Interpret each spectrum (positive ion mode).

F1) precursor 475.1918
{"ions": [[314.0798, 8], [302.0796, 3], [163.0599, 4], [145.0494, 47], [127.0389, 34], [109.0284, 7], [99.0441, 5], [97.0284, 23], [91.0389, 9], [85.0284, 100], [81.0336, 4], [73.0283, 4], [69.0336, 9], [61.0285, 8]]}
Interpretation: Level 2: amygdalin | C20H27NO11 | [M+NH4]+ | N#CC(OC1OC(COC2OC(CO)C(O)C(O)C2O)C(O)C(O)C1O)c1ccccc1 Isomers are not excluded.

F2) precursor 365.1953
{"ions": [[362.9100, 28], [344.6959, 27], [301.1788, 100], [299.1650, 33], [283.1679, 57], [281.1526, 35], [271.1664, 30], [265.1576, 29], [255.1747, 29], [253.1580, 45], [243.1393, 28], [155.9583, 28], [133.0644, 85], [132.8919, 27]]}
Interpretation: Ion formula C20H29O6+; adduct and structure open.

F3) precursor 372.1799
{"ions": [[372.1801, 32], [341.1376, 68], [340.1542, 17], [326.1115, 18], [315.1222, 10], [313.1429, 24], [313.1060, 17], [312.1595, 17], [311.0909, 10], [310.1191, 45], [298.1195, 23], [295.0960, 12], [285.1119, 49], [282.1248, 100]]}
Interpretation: Putatively Demecolcine (C21H25NO5, [M+H]+): CNC1CCc2cc(OC)c(OC)c(OC)c2-c2ccc(OC)c(=O)cc21.

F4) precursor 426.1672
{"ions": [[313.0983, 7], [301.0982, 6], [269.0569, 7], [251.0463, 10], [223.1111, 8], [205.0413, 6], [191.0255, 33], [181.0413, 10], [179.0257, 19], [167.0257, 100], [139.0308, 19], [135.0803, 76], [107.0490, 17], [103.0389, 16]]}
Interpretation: [M+NH4]+ of C21H25ClO6. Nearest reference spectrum Dapagliflozin, CCOc1ccc(Cc2cc(C3OC(CO)C(O)C(O)C3O)ccc2Cl)cc1; the fit is partial, so an isomer is as likely.

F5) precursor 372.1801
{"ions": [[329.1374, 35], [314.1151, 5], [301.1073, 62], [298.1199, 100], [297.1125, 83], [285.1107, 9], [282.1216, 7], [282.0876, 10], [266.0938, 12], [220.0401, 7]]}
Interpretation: Ion formula C21H26NO5+; adduct and structure open.

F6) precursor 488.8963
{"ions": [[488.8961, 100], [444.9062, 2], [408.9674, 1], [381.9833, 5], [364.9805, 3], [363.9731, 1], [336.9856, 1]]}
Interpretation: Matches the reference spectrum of 4',5'-Dibromofluorescein. Formula C20H10Br2O5, ion [M+H]+, structure O=C1OC2(c3ccccc31)c1ccc(O)c(Br)c1Oc1c2ccc(O)c1Br.

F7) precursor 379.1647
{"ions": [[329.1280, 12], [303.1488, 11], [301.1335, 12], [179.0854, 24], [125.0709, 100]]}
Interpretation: Putatively Ambrisentan (C22H22N2O4, [M+H]+): COC(c1ccccc1)(c1ccccc1)C(Oc1nc(C)cc(C)n1)C(=O)O.

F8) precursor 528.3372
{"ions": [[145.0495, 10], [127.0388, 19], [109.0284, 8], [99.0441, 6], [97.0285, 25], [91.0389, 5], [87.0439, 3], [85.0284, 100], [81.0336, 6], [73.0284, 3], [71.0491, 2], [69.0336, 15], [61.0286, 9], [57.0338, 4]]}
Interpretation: C24H46O11, [M+NH4]+, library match (level 2). SMILES CCCCCCCCCCCCOC1OC(CO)C(OC2OC(CO)C(O)C(O)C2O)C(O)C1O Branching and double-bond position are not determined by this spectrum.

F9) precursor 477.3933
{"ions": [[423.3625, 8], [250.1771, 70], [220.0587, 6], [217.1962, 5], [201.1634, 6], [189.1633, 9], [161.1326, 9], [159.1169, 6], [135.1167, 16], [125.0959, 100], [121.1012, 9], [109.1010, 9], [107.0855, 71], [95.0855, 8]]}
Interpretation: Likely formula C30H52O4 ([M+H]+, ion C30H53O4+).
Possible structures for C30H52O4 [M+H]+ (probability): C=C(C)C(O)CCC(C)(O)C1CCC2(C)C1C(O)CC1C3(C)CCC(O)C(C)(C)C3CCC12C, p=0.10; CC(C)(O)C1CCC(C)(C2CCC3(C)C2C(O)CC2C4(C)CCC(O)C(C)(C)C4CCC23C)O1, p=0.05; not listed, p=0.85

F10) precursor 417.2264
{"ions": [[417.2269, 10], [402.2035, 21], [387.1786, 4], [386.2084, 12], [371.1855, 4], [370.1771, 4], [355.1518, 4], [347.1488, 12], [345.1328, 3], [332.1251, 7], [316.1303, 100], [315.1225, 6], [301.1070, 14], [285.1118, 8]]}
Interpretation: Main product ions: 347.1488 C19H23O6+, 301.1070 C17H17O5+, 285.1118 C17H17O4+. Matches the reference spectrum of schisandrin A. Formula C24H32O6, ion [M+H]+, structure COc1cc2c(c(OC)c1OC)-c1c(cc(OC)c(OC)c1OC)CC(C)C(C)C2.

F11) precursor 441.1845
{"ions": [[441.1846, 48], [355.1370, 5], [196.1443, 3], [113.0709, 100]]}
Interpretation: Peaks explained: 355.1370 C21H21ClFN2+, 113.0709 C5H9N2O+. C24H26ClFN4O, seen as [M+H]+; assigned to Sertindole, O=C1NCCN1CCN1CCC(c2cn(-c3ccc(F)cc3)c3ccc(Cl)cc23)CC1.
Possible structures for C24H26ClFN4O [M+H]+ (probability): Sertindole, O=C1NCCN1CCN1CCC(c2cn(-c3ccc(F)cc3)c3ccc(Cl)cc23)CC1, p=0.97; not listed, p=0.03

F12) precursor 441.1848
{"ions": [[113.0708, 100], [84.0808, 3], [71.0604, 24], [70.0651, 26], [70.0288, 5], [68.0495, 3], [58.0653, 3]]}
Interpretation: Marker ions: 84.0808 tetrahydropyridinium (piperidine type). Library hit: Sertindole; C24H26ClFN4O; [M+H]+; O=C1NCCN1CCN1CCC(c2cn(-c3ccc(F)cc3)c3ccc(Cl)cc23)CC1.
